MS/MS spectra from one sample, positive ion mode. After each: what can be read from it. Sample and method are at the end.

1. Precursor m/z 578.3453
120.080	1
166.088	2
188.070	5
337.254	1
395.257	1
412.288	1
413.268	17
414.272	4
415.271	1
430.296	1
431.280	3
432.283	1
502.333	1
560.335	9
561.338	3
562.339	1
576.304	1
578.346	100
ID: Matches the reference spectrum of Phe-CA. Formula C33H49NO6, ion [M+Na]+, structure C(Cc1ccccc1)(NC(=O)CCC(C)C1CCC2C3C(O)CC4CC(O)CCC4(C)C3CC(O)C12C)C(=O)O. Retention time: 336 s.
Fragment ions: 578.346 = precursor; 560.335 = C33H47NNaO5+ (loss of H2O); 395.257 = C24H36NaO3+ (loss of C9H13NO3); 166.088 = C9H12NO2+ (piece *NC(Cc1ccccc1)C(=O)O)

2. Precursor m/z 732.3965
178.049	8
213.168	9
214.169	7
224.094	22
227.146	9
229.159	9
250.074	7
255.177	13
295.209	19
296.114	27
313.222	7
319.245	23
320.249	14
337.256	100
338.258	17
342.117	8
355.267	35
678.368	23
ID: C39H58NO12+ fits the precursor and fragments; [M+H]+ of C39H57NO12. Structure not assigned. Retention time: 379 s.
Fragment ions: 678.368 = C39H52NO9+ (loss of 3 H2O); 355.267 = C24H35O2+; 342.117 = C22H16NO3+; 337.256 = C24H33O+; 319.245 = C24H31+; 296.114 = C14H18NO6+; 295.209 = C21H27O+; 255.177 = C18H23O+; 250.074 = C12H12NO5+; 229.159 = C16H21O+; 227.146 = C16H19O+; 224.094 = C11H14NO4+

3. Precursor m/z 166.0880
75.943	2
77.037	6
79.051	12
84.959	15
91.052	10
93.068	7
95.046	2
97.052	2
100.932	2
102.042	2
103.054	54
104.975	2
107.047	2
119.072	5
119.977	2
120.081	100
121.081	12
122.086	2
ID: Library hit: Phenylalanine; C9H11NO2; [M+H]+; NC(Cc1ccccc1)C(=O)O. Retention time: 98 s.
Fragment ions: 120.081 = C8H10N+ phenylalanine immonium; 103.054 = C8H7+ (loss of CH5NO2)

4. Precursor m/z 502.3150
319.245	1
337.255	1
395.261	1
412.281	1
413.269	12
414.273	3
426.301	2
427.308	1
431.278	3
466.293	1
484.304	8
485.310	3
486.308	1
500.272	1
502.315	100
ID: Tentative: Ala-CA (C27H45NO6, [M+Na]+), CC(NC(=O)CCC(C)C1CCC2C3C(O)CC4CC(O)CCC4(C)C3CC(O)C12C)C(=O)O, or a close isomer. Retention time: 282 s.
Fragment ions: 502.315 = precursor; 484.304 = C27H43NNaO5+ (loss of H2O); 431.278 = C24H40NaO5+ (loss of C3H5NO); 319.245 = C24H31+ (loss of C3H14NNaO6)

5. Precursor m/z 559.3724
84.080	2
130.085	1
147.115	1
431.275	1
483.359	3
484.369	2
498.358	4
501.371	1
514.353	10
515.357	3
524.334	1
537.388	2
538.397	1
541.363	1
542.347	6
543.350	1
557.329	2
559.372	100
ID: [M+Na]+, C30H52N2O6, C1(C(C)CCC(=O)NC(CCCCN)C(=O)O)CCC2C3C(O)CC4CC(O)CCC4(C)C3CC(O)C12C, Lys-CA [level 2]. Retention time: 238 s.
Fragment ions: 559.372 = precursor; 542.347 = C30H49NNaO6+ (loss of NH3); 541.363 = C30H50N2NaO5+ (loss of H2O); 514.353 = C29H49NNaO5+ (loss of CH3NO); 498.358 = C29H49NNaO4+ (loss of CH3NO2); 484.369 = C27H50NO6+ (loss of C3H2NNa)

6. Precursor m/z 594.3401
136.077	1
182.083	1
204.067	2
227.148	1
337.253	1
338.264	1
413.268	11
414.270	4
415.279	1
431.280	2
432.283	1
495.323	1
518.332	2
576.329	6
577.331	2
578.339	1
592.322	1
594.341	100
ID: [M+Na]+, C33H49NO7, CC(CCC(=O)NC(Cc1ccc(O)cc1)C(=O)O)C1CCC2C3C(O)CC4CC(O)CCC4(C)C3CC(O)C12C, Tyr-CA [level 2]. Retention time: 290 s.
Fragment ions: 594.341 = precursor; 576.329 = C33H47NNaO6+ (loss of H2O); 413.268 = C24H38NaO4+ (loss of C9H11NO3); 204.067 = C11H10NO3+; 182.083 = C9H12NO3+ (piece *NC(Cc1ccc(O)cc1)C(=O)O); 136.077 = C8H10NO+ tyrosine immonium

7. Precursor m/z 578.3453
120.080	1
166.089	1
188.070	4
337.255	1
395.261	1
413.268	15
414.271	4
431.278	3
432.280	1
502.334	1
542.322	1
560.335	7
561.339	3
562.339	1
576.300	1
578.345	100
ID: Neutral formula C33H49NO6 ([M+Na]+); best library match Phe-CA, SMILES CC(CCC(=O)NC(Cc1ccccc1)C(=O)O)C1CCC2C3C(O)CC4CC(O)CCC4(C)C3CC(O)C12C. Retention time: 336 s.
Fragment ions: 578.345 = precursor; 560.335 = C33H47NNaO5+ (loss of H2O); 431.278 = C24H40NaO5+ (loss of C9H9NO); 188.070 = C9H11NNaO2+; 166.089 = C9H12NO2+ (piece *NC(Cc1ccccc1)C(=O)O); 120.080 = C6H11NNa+

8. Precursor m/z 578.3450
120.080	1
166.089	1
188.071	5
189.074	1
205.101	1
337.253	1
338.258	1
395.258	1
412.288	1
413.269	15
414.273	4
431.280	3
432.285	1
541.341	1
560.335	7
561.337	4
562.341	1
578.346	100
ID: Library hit: Phe-CA; C33H49NO6; [M+Na]+; CC(CCC(=O)NC(Cc1ccccc1)C(=O)O)C1CCC2C3C(O)CC4CC(O)CCC4(C)C3CC(O)C12C. Retention time: 335 s.
Fragment ions: 578.346 = precursor; 560.335 = C33H47NNaO5+ (loss of H2O); 166.089 = C9H12NO2+ (piece *NC(Cc1ccccc1)C(=O)O); 120.080 = C6H11NNa+

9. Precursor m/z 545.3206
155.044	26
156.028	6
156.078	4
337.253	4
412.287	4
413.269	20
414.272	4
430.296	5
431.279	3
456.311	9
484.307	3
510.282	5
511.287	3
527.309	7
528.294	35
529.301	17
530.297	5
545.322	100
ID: Ion C28H46N2NaO7+, likely [M+Na]+ of C28H46N2O7; structure open. Likely class: Steroids and steroid derivatives. Retention time: 251 s.
Fragment ions: 545.322 = precursor; 528.294 = C28H43NNaO7+ (loss of NH3); 527.309 = C28H44N2NaO6+ (loss of H2O); 484.307 = C27H43NNaO5+ (loss of CH3NO2); 156.028 = C4H7NNaO4+; 155.044 = C4H8N2NaO3+

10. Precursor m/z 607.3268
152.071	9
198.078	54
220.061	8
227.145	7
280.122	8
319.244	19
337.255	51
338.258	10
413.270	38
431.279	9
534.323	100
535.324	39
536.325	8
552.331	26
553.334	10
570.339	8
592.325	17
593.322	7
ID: Not annotated. Retention time: 280 s.

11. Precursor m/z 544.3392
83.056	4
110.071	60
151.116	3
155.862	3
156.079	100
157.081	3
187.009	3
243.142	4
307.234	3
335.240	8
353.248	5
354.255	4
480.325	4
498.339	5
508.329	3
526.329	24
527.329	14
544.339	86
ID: Level 3: related to the [M+H]+ ion of His-HDCA, CC(CCC(=O)NC(Cc1c[nH]cn1)C(=O)O)C1CCC2C3CC(O)C4CC(O)CCC4(C)C3CCC12C, with +O -H2 (+13.9793 Da). So [M+H]+ of C30H45N3O6. Treat the relationship as a lead only. Retention time: 207 s.
Fragment ions: 544.339 = precursor; 526.329 = C30H44N3O5+ (loss of H2O); 498.339 = C29H44N3O4+ (loss of CH2O2); 480.325 = C29H42N3O3+ (loss of CH2O2 + H2O); 354.255 = C22H32N3O+ (loss of C8H14O5); 335.240 = C24H31O+; 156.079 = C6H10N3O2+; 110.071 = C5H8N3+

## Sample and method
Mass spectrometer: maXis
Material: synthetic conjugated bile acid mixture (bile acids CA, CDCA, DCA, HDCA, UDCA, muricholic acids with amino acids)
Method: maXis Q-ToF LC-MS/MS
Run type: standard
Data set: Synthetic Conjugated Bile Acid Mixtures qtof
Accession: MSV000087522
